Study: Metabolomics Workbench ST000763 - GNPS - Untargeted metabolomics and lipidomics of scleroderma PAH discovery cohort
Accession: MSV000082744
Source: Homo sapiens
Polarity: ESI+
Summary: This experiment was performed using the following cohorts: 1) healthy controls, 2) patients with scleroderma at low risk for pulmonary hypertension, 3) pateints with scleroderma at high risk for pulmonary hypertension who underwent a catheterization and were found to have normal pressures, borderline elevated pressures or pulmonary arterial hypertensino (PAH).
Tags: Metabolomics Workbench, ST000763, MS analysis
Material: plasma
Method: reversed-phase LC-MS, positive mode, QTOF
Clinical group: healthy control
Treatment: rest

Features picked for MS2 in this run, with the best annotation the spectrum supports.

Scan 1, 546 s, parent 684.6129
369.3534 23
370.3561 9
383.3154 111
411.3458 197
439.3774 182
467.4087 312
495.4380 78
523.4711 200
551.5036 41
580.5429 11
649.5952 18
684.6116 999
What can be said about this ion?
[M+NH4]+ of TG 38:0, C41H78O6 (rule-based lipid annotation).

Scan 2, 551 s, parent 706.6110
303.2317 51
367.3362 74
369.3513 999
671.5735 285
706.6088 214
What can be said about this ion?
[M+NH4]+ of CE 20:4;O, C47H76O3. (p = 0.99)

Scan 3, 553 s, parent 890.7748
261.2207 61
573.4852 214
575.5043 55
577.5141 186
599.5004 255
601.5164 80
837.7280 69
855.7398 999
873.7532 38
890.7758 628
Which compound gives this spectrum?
C55H104NO7+; most likely C55H100O7 as [M+NH4]+. No structure assigned. (p = 0.99)

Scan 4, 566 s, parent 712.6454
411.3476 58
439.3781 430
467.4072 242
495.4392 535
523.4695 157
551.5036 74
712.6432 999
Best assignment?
triacylglycerol; TG 40:0; C43H82O6; [M+NH4]+.

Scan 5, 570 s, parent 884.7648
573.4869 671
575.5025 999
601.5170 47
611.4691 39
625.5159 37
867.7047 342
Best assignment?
Fragment formulas: 601.5170 C39H69O4+, 575.5025 C37H67O4+, 573.4869 C37H65O4+. triacylglycerol; TG 53:5; C56H98O6; [M+NH4]+.

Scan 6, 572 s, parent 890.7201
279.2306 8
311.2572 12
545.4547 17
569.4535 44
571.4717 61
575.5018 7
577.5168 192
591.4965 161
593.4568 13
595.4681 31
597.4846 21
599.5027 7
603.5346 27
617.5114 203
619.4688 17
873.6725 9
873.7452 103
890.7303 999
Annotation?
Peaks explained: 617.5114 C39H69O5+, 577.5168 C37H69O4+. Tentative composition C57H96NO6+.

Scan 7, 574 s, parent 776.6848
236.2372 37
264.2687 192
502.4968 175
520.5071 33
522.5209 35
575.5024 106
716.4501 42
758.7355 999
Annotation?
Unknown.

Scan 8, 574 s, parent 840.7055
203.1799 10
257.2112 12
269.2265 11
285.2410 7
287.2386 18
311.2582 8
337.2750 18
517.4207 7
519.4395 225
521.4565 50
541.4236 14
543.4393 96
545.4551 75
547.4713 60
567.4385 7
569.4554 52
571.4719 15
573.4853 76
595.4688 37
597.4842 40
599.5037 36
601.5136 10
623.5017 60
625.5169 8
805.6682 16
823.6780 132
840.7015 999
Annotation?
[M+NH4]+ of TG 50:6, C53H90O6 (rule-based lipid annotation).

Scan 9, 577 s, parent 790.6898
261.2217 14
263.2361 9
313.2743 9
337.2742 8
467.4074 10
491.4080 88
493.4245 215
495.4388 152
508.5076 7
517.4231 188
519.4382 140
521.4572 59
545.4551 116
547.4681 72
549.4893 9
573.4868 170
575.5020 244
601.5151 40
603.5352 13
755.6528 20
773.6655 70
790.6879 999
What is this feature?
Assigned ions: 575.5020 C37H67O4+, 517.4231 C33H57O4+, 493.4245 C31H57O4+. [M+NH4]+ of TG 46:3, C49H88O6 (rule-based lipid annotation).

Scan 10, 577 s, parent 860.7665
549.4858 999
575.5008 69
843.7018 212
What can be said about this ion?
Main product ions: 575.5008 C37H67O4+, 549.4858 C35H65O4+. C54H102NO6+; most likely C54H98O6 as [M+NH4]+. No structure assigned. Likely class: Glycerolipids. (p = 0.95)

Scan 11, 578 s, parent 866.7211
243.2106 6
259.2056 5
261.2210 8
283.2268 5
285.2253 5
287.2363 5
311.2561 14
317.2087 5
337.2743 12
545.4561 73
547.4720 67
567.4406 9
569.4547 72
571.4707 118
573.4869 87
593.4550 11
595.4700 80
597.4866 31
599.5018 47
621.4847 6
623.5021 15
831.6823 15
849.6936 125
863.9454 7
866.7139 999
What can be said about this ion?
Fragment formulas: 849.6936 C55H93O6+, 595.4700 C39H63O4+, 573.4869 C37H65O4+, 571.4707 C37H63O4+. [M+NH4]+ of TG 52:7, C55H92O6 (rule-based lipid annotation).

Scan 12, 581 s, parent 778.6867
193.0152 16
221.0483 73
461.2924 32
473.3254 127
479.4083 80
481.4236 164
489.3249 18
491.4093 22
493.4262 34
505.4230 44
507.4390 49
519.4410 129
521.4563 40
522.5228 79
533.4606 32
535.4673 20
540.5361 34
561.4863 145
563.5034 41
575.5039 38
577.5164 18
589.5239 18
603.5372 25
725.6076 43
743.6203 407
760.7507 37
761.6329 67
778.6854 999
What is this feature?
Lipid: TG 45:2 (C48H88O6, [M+NH4]+).

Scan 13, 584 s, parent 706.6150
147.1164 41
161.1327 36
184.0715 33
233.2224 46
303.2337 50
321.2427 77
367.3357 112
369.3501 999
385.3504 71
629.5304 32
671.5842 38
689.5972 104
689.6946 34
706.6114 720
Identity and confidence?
Assigned ions: 369.3501 C27H45+, 367.3357 C27H43+. [M+NH4]+ of CE 20:4;O, C47H76O3. (p = 0.94)

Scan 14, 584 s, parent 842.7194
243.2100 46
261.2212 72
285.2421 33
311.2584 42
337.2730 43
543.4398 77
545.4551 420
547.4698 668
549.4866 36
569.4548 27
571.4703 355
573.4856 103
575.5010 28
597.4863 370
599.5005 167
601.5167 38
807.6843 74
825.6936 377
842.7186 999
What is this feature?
Fragment formulas: 825.6936 C53H93O6+, 599.5005 C39H67O4+, 597.4863 C39H65O4+, 571.4703 C37H63O4+, 547.4698 C35H63O4+, 545.4551 C35H61O4+. Lipid: TG 50:5 (C53H92O6, [M+NH4]+).

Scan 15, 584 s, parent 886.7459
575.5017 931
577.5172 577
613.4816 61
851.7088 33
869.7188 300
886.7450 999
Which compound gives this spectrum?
Main product ions: 869.7188 C55H97O7+, 613.4816 C39H65O5+, 577.5172 C37H69O4+, 575.5017 C37H67O4+. Tentative composition C55H100NO7+.

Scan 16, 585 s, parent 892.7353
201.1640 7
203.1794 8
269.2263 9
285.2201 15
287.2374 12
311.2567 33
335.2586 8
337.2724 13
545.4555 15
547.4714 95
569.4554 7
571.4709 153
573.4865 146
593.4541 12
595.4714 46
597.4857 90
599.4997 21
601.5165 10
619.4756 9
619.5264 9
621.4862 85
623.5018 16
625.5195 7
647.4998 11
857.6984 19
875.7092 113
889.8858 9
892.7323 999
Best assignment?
Fragment formulas: 573.4865 C37H65O4+, 571.4709 C37H63O4+. triacylglycerol; TG 54:8; C57H94O6; [M+NH4]+.

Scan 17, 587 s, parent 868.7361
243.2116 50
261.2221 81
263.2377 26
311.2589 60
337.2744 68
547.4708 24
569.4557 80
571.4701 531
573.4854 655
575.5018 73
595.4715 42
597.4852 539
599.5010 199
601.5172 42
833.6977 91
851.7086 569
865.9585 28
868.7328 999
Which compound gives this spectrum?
Level 3: TG 52:6 | C55H94O6 | [M+NH4]+.

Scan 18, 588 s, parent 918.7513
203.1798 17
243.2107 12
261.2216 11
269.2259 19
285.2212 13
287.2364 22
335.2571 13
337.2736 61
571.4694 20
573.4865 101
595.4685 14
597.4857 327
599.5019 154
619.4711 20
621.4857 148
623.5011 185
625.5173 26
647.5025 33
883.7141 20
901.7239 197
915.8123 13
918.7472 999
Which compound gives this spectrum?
Lipid: TG 56:9 (C59H96O6, [M+NH4]+).

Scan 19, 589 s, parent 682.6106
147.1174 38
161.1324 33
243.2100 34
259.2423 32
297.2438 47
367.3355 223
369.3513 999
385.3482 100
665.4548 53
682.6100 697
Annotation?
Fragment formulas: 369.3513 C27H45+, 367.3355 C27H43+. [M+NH4]+ of CE 18:2;O, C45H76O3. (p = 0.93)

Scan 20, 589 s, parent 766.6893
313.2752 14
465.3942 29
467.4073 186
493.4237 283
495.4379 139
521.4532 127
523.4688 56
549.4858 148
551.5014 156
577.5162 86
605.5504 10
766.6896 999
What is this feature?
Peaks explained: 551.5014 C35H67O4+, 549.4858 C35H65O4+, 493.4237 C31H57O4+, 467.4073 C29H55O4+. triacylglycerol; TG 44:1; C47H88O6; [M+NH4]+.

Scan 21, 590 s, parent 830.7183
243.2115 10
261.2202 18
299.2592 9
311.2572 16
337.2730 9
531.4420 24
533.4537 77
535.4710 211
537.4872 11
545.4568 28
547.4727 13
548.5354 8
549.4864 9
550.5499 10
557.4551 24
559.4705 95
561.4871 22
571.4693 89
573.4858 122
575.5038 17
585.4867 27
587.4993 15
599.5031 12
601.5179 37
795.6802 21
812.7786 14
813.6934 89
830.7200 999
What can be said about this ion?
triacylglycerol; TG 49:4; C52H92O6; [M+NH4]+.

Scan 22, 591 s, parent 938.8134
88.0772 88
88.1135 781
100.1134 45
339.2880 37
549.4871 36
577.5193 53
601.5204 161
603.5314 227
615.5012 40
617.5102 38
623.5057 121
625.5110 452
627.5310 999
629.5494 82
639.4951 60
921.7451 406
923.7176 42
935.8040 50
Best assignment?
Fragments: 639.4951 C41H67O5+, 629.5494 C41H73O4+, 627.5310 C41H71O4+, 623.5057 C41H67O4+, 603.5314 C39H71O4+, 601.5204 C39H69O4+. Ion formula C60H108NO6+; adduct and structure open. (p = 0.98)
